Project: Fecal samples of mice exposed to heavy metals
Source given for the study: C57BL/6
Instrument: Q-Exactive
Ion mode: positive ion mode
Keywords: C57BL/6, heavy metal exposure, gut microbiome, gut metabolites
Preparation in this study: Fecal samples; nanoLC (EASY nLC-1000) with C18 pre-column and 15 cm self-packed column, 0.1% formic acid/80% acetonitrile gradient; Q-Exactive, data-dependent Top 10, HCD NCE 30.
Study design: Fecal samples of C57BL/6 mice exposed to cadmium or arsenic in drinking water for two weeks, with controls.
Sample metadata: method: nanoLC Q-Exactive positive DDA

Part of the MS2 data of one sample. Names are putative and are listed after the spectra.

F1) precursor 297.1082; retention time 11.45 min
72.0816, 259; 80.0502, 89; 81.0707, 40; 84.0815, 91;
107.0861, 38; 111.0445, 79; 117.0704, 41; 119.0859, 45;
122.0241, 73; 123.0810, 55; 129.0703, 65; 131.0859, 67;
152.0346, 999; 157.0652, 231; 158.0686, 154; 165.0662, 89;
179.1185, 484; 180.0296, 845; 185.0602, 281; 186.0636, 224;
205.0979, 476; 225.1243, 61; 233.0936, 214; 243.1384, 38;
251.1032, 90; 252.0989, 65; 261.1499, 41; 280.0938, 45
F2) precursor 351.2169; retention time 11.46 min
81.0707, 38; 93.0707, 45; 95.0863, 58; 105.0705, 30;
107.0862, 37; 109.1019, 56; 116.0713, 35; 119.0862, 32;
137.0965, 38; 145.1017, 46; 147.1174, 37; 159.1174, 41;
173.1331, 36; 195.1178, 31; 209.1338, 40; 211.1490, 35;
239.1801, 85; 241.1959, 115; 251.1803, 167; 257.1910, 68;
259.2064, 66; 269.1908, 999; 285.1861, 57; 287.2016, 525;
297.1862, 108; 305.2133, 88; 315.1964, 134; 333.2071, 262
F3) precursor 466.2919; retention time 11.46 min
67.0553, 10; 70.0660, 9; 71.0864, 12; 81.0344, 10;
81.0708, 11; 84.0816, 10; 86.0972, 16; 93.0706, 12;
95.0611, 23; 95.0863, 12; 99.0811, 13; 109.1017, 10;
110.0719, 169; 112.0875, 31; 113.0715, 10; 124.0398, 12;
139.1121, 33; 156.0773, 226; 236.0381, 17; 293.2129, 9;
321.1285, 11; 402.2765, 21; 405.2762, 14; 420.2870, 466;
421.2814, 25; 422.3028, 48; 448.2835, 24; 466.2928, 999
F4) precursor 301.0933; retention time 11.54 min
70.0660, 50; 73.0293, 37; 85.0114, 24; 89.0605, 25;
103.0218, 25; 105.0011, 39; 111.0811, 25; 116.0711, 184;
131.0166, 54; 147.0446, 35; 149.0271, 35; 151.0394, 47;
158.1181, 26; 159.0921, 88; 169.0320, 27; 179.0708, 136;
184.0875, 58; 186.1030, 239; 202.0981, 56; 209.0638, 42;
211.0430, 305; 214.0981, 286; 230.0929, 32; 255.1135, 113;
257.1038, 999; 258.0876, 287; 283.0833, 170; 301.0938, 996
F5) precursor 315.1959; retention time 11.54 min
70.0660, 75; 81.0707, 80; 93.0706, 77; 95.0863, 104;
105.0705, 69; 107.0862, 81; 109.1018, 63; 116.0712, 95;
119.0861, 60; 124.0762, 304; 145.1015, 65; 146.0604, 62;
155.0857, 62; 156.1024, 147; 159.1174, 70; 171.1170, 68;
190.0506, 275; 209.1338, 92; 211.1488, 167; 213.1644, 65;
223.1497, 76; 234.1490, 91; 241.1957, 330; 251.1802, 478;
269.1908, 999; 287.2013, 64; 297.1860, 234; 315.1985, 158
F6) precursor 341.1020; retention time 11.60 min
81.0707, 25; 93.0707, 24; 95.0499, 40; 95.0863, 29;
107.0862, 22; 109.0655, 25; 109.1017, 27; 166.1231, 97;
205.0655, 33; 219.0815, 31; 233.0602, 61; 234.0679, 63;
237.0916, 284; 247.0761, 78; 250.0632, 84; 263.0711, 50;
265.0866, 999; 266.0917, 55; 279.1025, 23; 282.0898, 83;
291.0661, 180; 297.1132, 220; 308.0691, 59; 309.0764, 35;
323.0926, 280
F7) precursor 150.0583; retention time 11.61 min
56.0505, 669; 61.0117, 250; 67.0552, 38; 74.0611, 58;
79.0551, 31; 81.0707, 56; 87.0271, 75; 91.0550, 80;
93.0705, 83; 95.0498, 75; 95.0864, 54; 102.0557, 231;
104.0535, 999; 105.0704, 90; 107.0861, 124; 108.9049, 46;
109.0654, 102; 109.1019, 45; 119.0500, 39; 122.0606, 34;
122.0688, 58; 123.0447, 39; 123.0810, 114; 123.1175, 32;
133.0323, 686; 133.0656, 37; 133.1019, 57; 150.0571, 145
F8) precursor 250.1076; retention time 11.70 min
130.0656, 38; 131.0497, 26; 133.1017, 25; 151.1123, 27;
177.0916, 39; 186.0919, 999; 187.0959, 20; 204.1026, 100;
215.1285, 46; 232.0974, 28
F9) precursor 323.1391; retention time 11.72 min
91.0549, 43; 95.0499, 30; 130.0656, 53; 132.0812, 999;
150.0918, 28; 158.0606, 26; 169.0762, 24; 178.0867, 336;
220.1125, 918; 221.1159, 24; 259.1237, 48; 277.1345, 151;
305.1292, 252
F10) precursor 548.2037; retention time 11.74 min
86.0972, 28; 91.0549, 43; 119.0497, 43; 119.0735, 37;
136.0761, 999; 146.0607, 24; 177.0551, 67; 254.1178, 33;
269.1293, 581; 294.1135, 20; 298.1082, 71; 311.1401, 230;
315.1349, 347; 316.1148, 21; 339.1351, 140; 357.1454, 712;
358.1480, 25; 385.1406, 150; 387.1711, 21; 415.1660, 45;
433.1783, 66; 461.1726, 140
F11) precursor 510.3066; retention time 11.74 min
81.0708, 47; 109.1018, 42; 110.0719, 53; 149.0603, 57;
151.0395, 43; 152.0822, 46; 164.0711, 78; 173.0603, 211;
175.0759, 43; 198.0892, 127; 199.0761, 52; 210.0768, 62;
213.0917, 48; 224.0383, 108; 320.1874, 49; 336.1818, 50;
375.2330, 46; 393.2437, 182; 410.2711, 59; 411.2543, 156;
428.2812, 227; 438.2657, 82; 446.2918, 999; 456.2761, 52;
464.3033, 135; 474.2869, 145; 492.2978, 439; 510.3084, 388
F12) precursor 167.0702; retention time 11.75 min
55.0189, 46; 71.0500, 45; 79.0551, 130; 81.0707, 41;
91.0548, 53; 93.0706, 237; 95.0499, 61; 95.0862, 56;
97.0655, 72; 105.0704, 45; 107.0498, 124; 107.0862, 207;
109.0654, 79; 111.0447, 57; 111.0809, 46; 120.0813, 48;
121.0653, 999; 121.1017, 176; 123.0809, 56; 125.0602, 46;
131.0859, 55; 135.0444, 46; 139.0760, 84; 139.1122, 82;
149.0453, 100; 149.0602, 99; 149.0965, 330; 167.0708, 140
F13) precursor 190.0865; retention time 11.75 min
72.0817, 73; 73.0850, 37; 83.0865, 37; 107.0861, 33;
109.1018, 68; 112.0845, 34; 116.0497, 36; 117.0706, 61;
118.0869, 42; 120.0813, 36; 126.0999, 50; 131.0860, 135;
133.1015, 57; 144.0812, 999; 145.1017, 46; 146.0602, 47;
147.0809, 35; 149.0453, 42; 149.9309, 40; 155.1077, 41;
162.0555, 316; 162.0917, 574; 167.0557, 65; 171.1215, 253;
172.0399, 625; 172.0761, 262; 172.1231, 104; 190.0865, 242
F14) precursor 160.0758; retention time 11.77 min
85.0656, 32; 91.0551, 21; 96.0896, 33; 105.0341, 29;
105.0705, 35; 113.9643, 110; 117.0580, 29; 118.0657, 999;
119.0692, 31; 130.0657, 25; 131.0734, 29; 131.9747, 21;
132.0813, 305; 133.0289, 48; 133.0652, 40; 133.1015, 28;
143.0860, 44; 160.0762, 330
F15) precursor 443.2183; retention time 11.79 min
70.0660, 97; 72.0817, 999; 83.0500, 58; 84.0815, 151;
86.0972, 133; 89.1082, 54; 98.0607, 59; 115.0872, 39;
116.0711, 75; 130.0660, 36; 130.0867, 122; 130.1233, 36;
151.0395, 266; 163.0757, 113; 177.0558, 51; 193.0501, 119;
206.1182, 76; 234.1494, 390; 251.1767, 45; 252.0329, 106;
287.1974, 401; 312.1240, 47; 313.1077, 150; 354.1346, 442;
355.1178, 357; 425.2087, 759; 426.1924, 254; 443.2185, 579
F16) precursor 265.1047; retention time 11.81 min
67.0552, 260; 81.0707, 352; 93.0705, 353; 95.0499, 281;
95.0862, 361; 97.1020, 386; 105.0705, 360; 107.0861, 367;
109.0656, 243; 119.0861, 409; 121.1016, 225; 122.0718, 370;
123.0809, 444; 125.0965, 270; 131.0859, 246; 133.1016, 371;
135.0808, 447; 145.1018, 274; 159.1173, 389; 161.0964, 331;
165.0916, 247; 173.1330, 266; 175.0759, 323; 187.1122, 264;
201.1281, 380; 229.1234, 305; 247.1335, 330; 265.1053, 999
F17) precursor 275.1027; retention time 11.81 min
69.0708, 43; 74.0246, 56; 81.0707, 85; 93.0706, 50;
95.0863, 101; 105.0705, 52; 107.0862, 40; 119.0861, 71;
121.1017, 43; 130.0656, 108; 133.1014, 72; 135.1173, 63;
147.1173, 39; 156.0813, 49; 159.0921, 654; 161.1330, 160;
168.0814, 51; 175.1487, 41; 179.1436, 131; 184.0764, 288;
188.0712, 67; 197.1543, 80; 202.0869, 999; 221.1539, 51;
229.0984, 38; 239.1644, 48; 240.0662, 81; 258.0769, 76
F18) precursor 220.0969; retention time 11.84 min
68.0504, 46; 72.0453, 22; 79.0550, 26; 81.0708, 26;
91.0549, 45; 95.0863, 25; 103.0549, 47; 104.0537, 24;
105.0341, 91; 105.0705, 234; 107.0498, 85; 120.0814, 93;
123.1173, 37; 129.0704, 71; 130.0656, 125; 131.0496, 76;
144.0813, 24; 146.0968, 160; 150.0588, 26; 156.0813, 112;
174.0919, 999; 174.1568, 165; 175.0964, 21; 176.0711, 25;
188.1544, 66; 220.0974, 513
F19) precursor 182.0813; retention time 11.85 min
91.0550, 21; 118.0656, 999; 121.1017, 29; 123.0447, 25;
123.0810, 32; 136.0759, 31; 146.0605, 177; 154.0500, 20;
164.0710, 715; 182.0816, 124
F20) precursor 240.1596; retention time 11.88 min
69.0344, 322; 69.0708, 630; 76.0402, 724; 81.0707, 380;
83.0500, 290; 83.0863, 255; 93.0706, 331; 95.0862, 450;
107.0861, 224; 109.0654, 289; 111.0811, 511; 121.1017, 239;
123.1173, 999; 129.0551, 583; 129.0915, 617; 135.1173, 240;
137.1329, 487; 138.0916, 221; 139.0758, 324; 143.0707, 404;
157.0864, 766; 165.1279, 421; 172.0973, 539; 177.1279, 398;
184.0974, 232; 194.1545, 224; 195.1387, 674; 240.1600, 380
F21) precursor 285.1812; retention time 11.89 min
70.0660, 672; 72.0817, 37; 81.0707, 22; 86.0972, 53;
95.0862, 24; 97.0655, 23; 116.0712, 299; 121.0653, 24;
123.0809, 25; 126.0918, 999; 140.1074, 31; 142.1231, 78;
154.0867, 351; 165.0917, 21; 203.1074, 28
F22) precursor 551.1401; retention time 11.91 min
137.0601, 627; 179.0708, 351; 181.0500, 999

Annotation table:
F1 (297.1082): Likely formula C13H16N2O6 ([M+H]+, ion C13H17N2O6+).
Assigned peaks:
  72.0816 = C4H10N+
  80.0502 = C5H6N+
  81.0707 = C6H9+
  84.0815 = C5H10N+
  111.0445 = C6H7O2+ (loss of C7H10N2O4)
  117.0704 = C9H9+ (loss of C4H8N2O6)
  119.0859 = C9H11+ (loss of C4H6N2O6)
  122.0241 = C6H4NO2+ (loss of C7H13NO4)
  123.0810 = C8H11O+ (loss of C5H6N2O5)
  129.0703 = C10H9+ (loss of C3H8N2O6)
  131.0859 = C10H11+ (loss of C3H6N2O6)
  152.0346 = C7H6NO3+ (loss of C6H11NO3)
  157.0652 = C11H9O+ (loss of C2H8N2O5)
  165.0662 = C8H9N2O2+ (loss of C5H8O4)
  179.1185 = C10H15N2O+ (loss of C3H2O5)
  180.0296 = C8H6NO4+ (loss of C5H11NO2)
  185.0602 = C12H9O2+ (loss of CH8N2O4)
  186.0636 = C7H10N2O4+•
  205.0979 = C11H13N2O2+ (loss of C2H4O4)
  225.1243 = C11H17N2O3+ (loss of C2O3)
  233.0936 = C12H13N2O3+ (loss of CH2O2 + H2O)
  251.1032 = C12H15N2O4+ (loss of CH2O2)
F2 (351.2169): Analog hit: 7beta,18-Dihydroxykaurenolide | C=C1CC23CC1CCC2C1(C)CCCC2(CO)C(=O)OC(C21)C3O | [M+H]+ | delta +18.0106 | +H2O. That gives C20H31O5+. The link is tentative.
Assigned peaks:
  81.0707 = C6H9+
  93.0707 = C7H9+
  95.0863 = C7H11+
  105.0705 = C8H9+
  107.0862 = C8H11+
  119.0862 = C9H11+
  137.0965 = C9H13O+
  145.1017 = C11H13+
  147.1174 = C11H15+
  159.1174 = C12H15+ (loss of C8H16O5)
  173.1331 = C13H17+ (loss of C7H14O5)
  241.1959 = C18H25+ (loss of C2H6O5)
  251.1803 = C19H23+ (loss of CH8O5)
  259.2064 = C18H27O+ (loss of C2H4O4)
  269.1908 = C19H25O+ (loss of CH6O4)
  287.2016 = C19H27O2+ (loss of CH2O2 + H2O)
  305.2133 = C19H29O3+ (loss of CH2O2)
  315.1964 = C20H27O3+ (loss of 2 H2O)
  333.2071 = C20H29O4+ (loss of H2O)
F3 (466.2919): C24H40N3O6+ fits the precursor and fragments; [M+H]+ of C24H39N3O6. Structure not assigned.
Assigned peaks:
  95.0611 = C5H7N2+
  110.0719 = C5H8N3+
  112.0875 = C5H10N3+
  139.1121 = C9H15O+
  156.0773 = C6H10N3O2+
  402.2765 = C23H36N3O3+ (loss of CH2O2 + H2O)
  420.2870 = C23H38N3O4+ (loss of CH2O2)
  422.3028 = C23H40N3O4+ (loss of CO2)
  448.2835 = C24H38N3O5+ (loss of H2O)
  466.2928 = C24H40N3O6+ (precursor)
F4 (301.0933): Likely formula C14H12N4O4 ([M+H]+, ion C14H13N4O4+).
Possible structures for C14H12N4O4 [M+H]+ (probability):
  2-(7,8-dimethyl-2,4-dioxobenzo[g]pteridin-10-yl)acetic acid, Cc1cc2nc3c(=O)[nH]c(=O)nc-3n(CC(=O)O)c2cc1C (33%)
  none of these (67%)
Assigned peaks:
  70.0660 = C4H8N+
  151.0394 = C8H7O3+ (loss of C6H6N4O)
  159.0921 = C10H11N2+ (loss of C4H2N2O4)
  179.0708 = C10H11O3+ (loss of C4H2N4O)
  184.0875 = C11H10N3+ (loss of C3H3NO4)
  186.1030 = C11H12N3+ (loss of C3HNO4)
  202.0981 = C11H12N3O+ (loss of C3HNO3)
  214.0981 = C12H12N3O+ (loss of C2HNO3)
  257.1038 = C13H13N4O2+ (loss of CO2)
  258.0876 = C13H12N3O3+ (loss of HNCO)
  283.0833 = C14H11N4O3+ (loss of H2O)
  301.0938 = C14H13N4O4+ (precursor)
F5 (315.1959): The ion is C20H27O3+. Likely class: Prenol lipids.
Assigned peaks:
  81.0707 = C6H9+
  93.0706 = C7H9+
  95.0863 = C7H11+
  105.0705 = C8H9+
  107.0862 = C8H11+
  109.1018 = C8H13+
  119.0861 = C9H11+ (loss of C11H16O3)
  145.1015 = C11H13+ (loss of C9H14O3)
  155.0857 = C12H11+ (loss of C8H16O3)
  159.1174 = C12H15+ (loss of C8H12O3)
  171.1170 = C13H15+ (loss of C7H12O3)
  209.1338 = C16H17+ (loss of C4H10O3)
  211.1488 = C16H19+ (loss of C4H8O3)
  213.1644 = C16H21+ (loss of C4H6O3)
  223.1497 = C17H19+ (loss of C3H8O3)
  241.1957 = C18H25+ (loss of C2H2O3)
  251.1802 = C19H23+ (loss of CH2O2 + H2O)
  269.1908 = C19H25O+ (loss of CH2O2)
  287.2013 = C19H27O2+ (loss of CO)
  297.1860 = C20H25O2+ (loss of H2O)
  315.1985 = C20H27O3+ (precursor)
F6 (341.1020): Likely formula C19H16O6 ([M+H]+, ion C19H17O6+).
Assigned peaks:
  95.0499 = C6H7O+
  233.0602 = C16H9O2+ (loss of C3H8O4)
  237.0916 = C16H13O2+ (loss of C3H4O4)
  247.0761 = C17H11O2+ (loss of C2H6O4)
  263.0711 = C17H11O3+ (loss of C2H6O3)
  265.0866 = C17H13O3+ (loss of C2H4O3)
  291.0661 = C18H11O4+ (loss of CH6O2)
  297.1132 = C18H17O4+ (loss of CO2)
  323.0926 = C19H15O5+ (loss of H2O)
F7 (150.0583): The ion is C5H12NO2S+. May be an in-source fragment.
Assigned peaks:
  56.0505 = C3H6N+ (loss of C2H6O2S)
  61.0117 = C2H5S+ (loss of C3H7NO2)
  74.0611 = C3H8NO+ (loss of C2H4OS)
  87.0271 = C4H7S+ (loss of CH5NO2)
  102.0557 = C4H8NO2+ (loss of CH4S)
  104.0535 = C4H10NS+ (loss of CH2O2)
  133.0323 = C5H9O2S+ (loss of NH3)
F8 (250.1076): Best ion formula, uncertain: C13H16NO4+.
Assigned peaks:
  186.0919 = C12H12NO+ (loss of CH2O2 + H2O)
  204.1026 = C12H14NO2+ (loss of CH2O2)
F9 (323.1391): Likely formula C19H18N2O3 ([M+H]+, ion C19H19N2O3+).
Possible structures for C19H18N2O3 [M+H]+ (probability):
  O=C(CNC(Cc1ccccc1)C(=O)O)c1c[nH]c2ccccc12 (in silico) (19%)
  none of these (81%)
Assigned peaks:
  91.0549 = C7H7+
  130.0656 = C9H8N+ (loss of C10H11NO3)
  132.0812 = C9H10N+ (loss of C10H9NO3)
  178.0867 = C10H12NO2+ (loss of C9H7NO)
  220.1125 = C16H14N+ (loss of C3H5NO3)
  259.1237 = C18H15N2+ (loss of CH2O2 + H2O)
  277.1345 = C18H17N2O+ (loss of CH2O2)
  305.1292 = C19H17N2O2+ (loss of H2O)
F10 (548.2037): Likely formula C29H29N3O8 ([M+H]+, ion C29H30N3O8+).
Possible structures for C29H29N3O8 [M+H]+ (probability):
  CC(=O)NC1Cc2ccc(cc2)Oc2cc(ccc2O)CC(C(=O)O)N=C(O)C(Cc2ccc(O)cc2)N=C1O (18%)
  CC(=O)NC1Cc2cccc(c2)Oc2cc(ccc2O)CC(C(=O)O)NC(=O)C(Cc2ccc(O)cc2)NC1=O (15%)
  none of these (67%)
Assigned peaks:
  91.0549 = C7H7+
  119.0497 = C8H7O+
  136.0761 = C8H10NO+
  177.0551 = C10H9O3+
  269.1293 = C16H17N2O2+
  298.1082 = C17H16NO4+
  311.1401 = C18H19N2O3+
  315.1349 = C17H19N2O4+
  339.1351 = C19H19N2O4+
  357.1454 = C19H21N2O5+ (loss of C10H9NO3)
  385.1406 = C20H21N2O6+ (loss of C9H9NO2)
  415.1660 = C25H23N2O4+ (loss of C4H7NO4)
  433.1783 = C25H25N2O5+ (loss of C4H5NO3)
  461.1726 = C26H25N2O6+ (loss of C3H5NO2)
F11 (510.3066): Level 4: C27H44NO8+.
Assigned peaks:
  81.0708 = C6H9+
  109.1018 = C8H13+
  149.0603 = C9H9O2+
  151.0395 = C8H7O3+
  164.0711 = C9H10NO2+
  173.0603 = C11H9O2+
  175.0759 = C11H11O2+
  198.0892 = C10H14O4+•
  199.0761 = C13H11O2+
  210.0768 = C10H12NO4+
  213.0917 = C14H13O2+
  320.1874 = C18H26NO4+ (loss of C9H18O4)
  336.1818 = C18H26NO5+ (loss of C9H18O3)
  375.2330 = C26H31O2+ (loss of CH13NO6)
  393.2437 = C26H33O3+ (loss of CH11NO5)
  410.2711 = C26H36NO3+ (loss of CH8O5)
  411.2543 = C26H35O4+ (loss of CH9NO4)
  428.2812 = C26H38NO4+ (loss of CH6O4)
  438.2657 = C27H36NO4+ (loss of H8O4)
  446.2918 = C26H40NO5+ (loss of CH2O2 + H2O)
  456.2761 = C27H38NO5+ (loss of 3 H2O)
  464.3033 = C26H42NO6+ (loss of CH2O2)
  474.2869 = C27H40NO6+ (loss of 2 H2O)
  492.2978 = C27H42NO7+ (loss of H2O)
  510.3084 = C27H44NO8+ (precursor)
F12 (167.0702): The ion is C9H11O3+. May be an in-source fragment.
Assigned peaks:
  55.0189 = C3H3O+ (loss of C6H8O2)
  71.0500 = C4H7O+ (loss of C5H4O2)
  79.0551 = C6H7+ (loss of C3H4O3)
  81.0707 = C6H9+ (loss of C3H2O3)
  91.0548 = C7H7+ (loss of C2H4O3)
  93.0706 = C7H9+ (loss of C2H2O3)
  95.0499 = C6H7O+ (loss of C3H4O2)
  95.0862 = C7H11+ (loss of C2O3)
  97.0655 = C6H9O+ (loss of C3H2O2)
  105.0704 = C8H9+ (loss of CH2O3)
  107.0498 = C7H7O+ (loss of C2H4O2)
  109.0654 = C7H9O+ (loss of C2H2O2)
  111.0447 = C6H7O2+ (loss of C3H4O)
  111.0809 = C7H11O+ (loss of C2O2)
  121.0653 = C8H9O+ (loss of CH2O2)
  123.0809 = C8H11O+ (loss of CO2)
  125.0602 = C7H9O2+ (loss of C2H2O)
  135.0444 = C8H7O2+ (loss of CH4O)
  139.0760 = C8H11O2+ (loss of CO)
  149.0602 = C9H9O2+ (loss of H2O)
  167.0708 = C9H11O3+ (precursor)
F13 (190.0865): The ion is C11H12NO2+. May be an in-source fragment.
Assigned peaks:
  117.0706 = C9H9+ (loss of C2H3NO2)
  131.0860 = C10H11+ (loss of CHNO2)
  144.0812 = C10H10N+ (loss of CH2O2)
  146.0602 = C9H8NO+ (loss of C2H4O)
  162.0555 = C9H8NO2+ (loss of C2H4)
  162.0917 = C10H12NO+ (loss of CO)
  172.0761 = C11H10NO+ (loss of H2O)
  190.0865 = C11H12NO2+ (precursor)
F14 (160.0758): The ion is C10H10NO+.
Assigned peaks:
  118.0657 = C8H8N+ (loss of C2H2O)
  132.0813 = C9H10N+ (loss of CO)
  133.0652 = C9H9O+ (loss of HCN)
  160.0762 = C10H10NO+ (precursor)
F15 (443.2183): Best ion formula, uncertain: C24H31N2O6+.
Assigned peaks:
  70.0660 = C4H8N+
  72.0817 = C4H10N+
  83.0500 = C5H7O+
  84.0815 = C5H10N+
  86.0972 = C5H12N+
  89.1082 = C4H13N2+
  98.0607 = C5H8NO+
  116.0711 = C5H10NO2+
  130.0867 = C6H12NO2+
  151.0395 = C8H7O3+
  163.0757 = C10H11O2+
  177.0558 = C10H9O3+
  193.0501 = C10H9O4+
  206.1182 = C12H16NO2+
  234.1494 = C14H20NO2+
  251.1767 = C14H23N2O2+ (loss of C10H8O4)
  312.1240 = C18H18NO4+ (loss of C6H13NO2)
  313.1077 = C18H17O5+ (loss of C6H14N2O)
  354.1346 = C20H20NO5+ (loss of C4H11NO)
  355.1178 = C20H19O6+ (loss of C4H12N2)
  425.2087 = C24H29N2O5+ (loss of H2O)
  426.1924 = C24H28NO6+ (loss of NH3)
  443.2185 = C24H31N2O6+ (precursor)
F16 (265.1047): The ion is C12H18NaO5+. Another ion of the same compound would help confirm this.
Assigned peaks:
  67.0552 = C5H7+ (loss of C7H11NaO5)
  81.0707 = C6H9+ (loss of C6H9NaO5)
  93.0705 = C7H9+ (loss of C5H9NaO5)
  95.0499 = C6H7O+ (loss of C6H11NaO4)
  95.0862 = C7H11+ (loss of C5H7NaO5)
  97.1020 = C7H13+ (loss of C5H5NaO5)
  105.0705 = C8H9+ (loss of C4H9NaO5)
  107.0861 = C8H11+ (loss of C4H7NaO5)
  109.0656 = C7H9O+ (loss of C5H9NaO4)
  119.0861 = C9H11+ (loss of C3H7NaO5)
  121.1016 = C9H13+ (loss of C3H5NaO5)
  123.0809 = C8H11O+ (loss of C4H7NaO4)
  125.0965 = C8H13O+ (loss of C4H5NaO4)
  131.0859 = C10H11+ (loss of C2H7NaO5)
  133.1016 = C10H13+ (loss of C2H5NaO5)
  135.0808 = C9H11O+ (loss of C3H7NaO4)
  145.1018 = C11H13+ (loss of CH5NaO5)
  161.0964 = C11H13O+ (loss of CH5NaO4)
  165.0916 = C10H13O2+ (loss of C2H5NaO3)
  175.0759 = C11H11O2+ (loss of CH7NaO3)
  265.1053 = C12H18NaO5+ (precursor)
F17 (275.1027): C14H15N2O4+ fits the precursor and fragments; [M+H]+ of C14H14N2O4. Structure not assigned.
Assigned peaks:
  69.0708 = C5H9+
  74.0246 = C2H4NO2+
  81.0707 = C6H9+ (loss of C8H6N2O4)
  93.0706 = C7H9+ (loss of C7H6N2O4)
  95.0863 = C7H11+ (loss of C7H4N2O4)
  105.0705 = C8H9+ (loss of C6H6N2O4)
  107.0862 = C8H11+ (loss of C6H4N2O4)
  119.0861 = C9H11+ (loss of C5H4N2O4)
  130.0656 = C9H8N+ (loss of C5H7NO4)
  133.1014 = C10H13+ (loss of C4H2N2O4)
  156.0813 = C11H10N+ (loss of C3H5NO4)
  159.0921 = C10H11N2+ (loss of C4H4O4)
  168.0814 = C12H10N+ (loss of C2H5NO4)
  184.0764 = C12H10NO+ (loss of C2H5NO3)
  188.0712 = C11H10NO2+ (loss of C3H5NO2)
  202.0869 = C12H12NO2+ (loss of C2H3NO2)
  240.0662 = C14H10NO3+ (loss of H2O + NH3)
  258.0769 = C14H12NO4+ (loss of NH3)
F18 (220.0969): The ion is C12H14NO3+. Likely class: Carboxylic acids and derivatives.
Assigned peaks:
  68.0504 = C4H6N+ (loss of C8H8O3)
  91.0549 = C7H7+ (loss of C5H7NO3)
  103.0549 = C8H7+ (loss of C4H7NO3)
  105.0341 = C7H5O+ (loss of C5H9NO2)
  105.0705 = C8H9+ (loss of C4H5NO3)
  107.0498 = C7H7O+ (loss of C5H7NO2)
  120.0814 = C8H10N+ (loss of C4H4O3)
  129.0704 = C10H9+ (loss of C2H5NO3)
  130.0656 = C9H8N+ (loss of C3H6O3)
  131.0496 = C9H7O+ (loss of C3H7NO2)
  146.0968 = C10H12N+ (loss of C2H2O3)
  156.0813 = C11H10N+ (loss of CH2O2 + H2O)
  174.0919 = C11H12NO+ (loss of CH2O2)
  220.0974 = C12H14NO3+ (precursor)
F19 (182.0813): Likely formula C9H11NO3 ([M+H]+, ion C9H12NO3+).
Possible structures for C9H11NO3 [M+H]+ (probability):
  Threo-3-Phenylserine, NC(C(=O)O)C(O)c1ccccc1 (13%)
  none of these (87%)
Assigned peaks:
  118.0656 = C8H8N+ (loss of CH2O2 + H2O)
  146.0605 = C9H8NO+ (loss of 2 H2O)
  164.0710 = C9H10NO2+ (loss of H2O)
  182.0816 = C9H12NO3+ (precursor)
F20 (240.1596): Best ion formula, uncertain: C13H22NO3+. Likely class: Carboxylic acids and derivatives.
Assigned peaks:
  69.0344 = C4H5O+ (loss of C9H17NO2)
  69.0708 = C5H9+ (loss of C8H13NO3)
  76.0402 = C2H6NO2+ (loss of C11H16O)
  81.0707 = C6H9+ (loss of C7H13NO3)
  83.0500 = C5H7O+ (loss of C8H15NO2)
  83.0863 = C6H11+ (loss of C7H11NO3)
  93.0706 = C7H9+ (loss of C6H13NO3)
  95.0862 = C7H11+ (loss of C6H11NO3)
  107.0861 = C8H11+ (loss of C5H11NO3)
  109.0654 = C7H9O+ (loss of C6H13NO2)
  111.0811 = C7H11O+ (loss of C6H11NO2)
  121.1017 = C9H13+ (loss of C4H9NO3)
  123.1173 = C9H15+ (loss of C4H7NO3)
  129.0551 = C6H9O3+ (loss of C7H13N)
  129.0915 = C7H13O2+ (loss of C6H9NO)
  135.1173 = C10H15+ (loss of C3H7NO3)
  137.1329 = C10H17+ (loss of C3H5NO3)
  138.0916 = C8H12NO+ (loss of C5H10O2)
  139.0758 = C8H11O2+ (loss of C5H11NO)
  143.0707 = C7H11O3+ (loss of C6H11N)
  157.0864 = C8H13O3+ (loss of C5H9N)
  165.1279 = C11H17O+ (loss of C2H5NO2)
  172.0973 = C8H14NO3+ (loss of C5H8)
  177.1279 = C12H17O+ (loss of CH5NO2)
  184.0974 = C9H14NO3+ (loss of C4H8)
  194.1545 = C12H20NO+ (loss of CH2O2)
  195.1387 = C12H19O2+ (loss of CH3NO)
  240.1600 = C13H22NO3+ (precursor)
F21 (285.1812): Likely formula C14H24N2O4 ([M+H]+, ion C14H25N2O4+). Likely class: Carboxylic acids and derivatives.
Possible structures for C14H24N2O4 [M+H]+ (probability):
  CCC(=O)NC(C(=O)N1CCCC1C(=O)O)C(C)CC (in silico) (9%)
  CCC(=O)NC(CC(C)C)C(=O)N1CCCC1C(=O)O (in silico) (4%)
  none of these (87%)
Assigned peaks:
  70.0660 = C4H8N+
  86.0972 = C5H12N+ (loss of C9H13NO4)
  116.0712 = C5H10NO2+ (loss of C9H15NO2)
  126.0918 = C7H12NO+ (loss of C7H13NO3)
  142.1231 = C8H16NO+ (loss of C6H9NO3)
  154.0867 = C8H12NO2+ (loss of C6H13NO2)
F22 (551.1401): The ion is C25H27O14+.
Assigned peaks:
  137.0601 = C8H9O2+
  179.0708 = C10H11O3+
  181.0500 = C9H9O4+
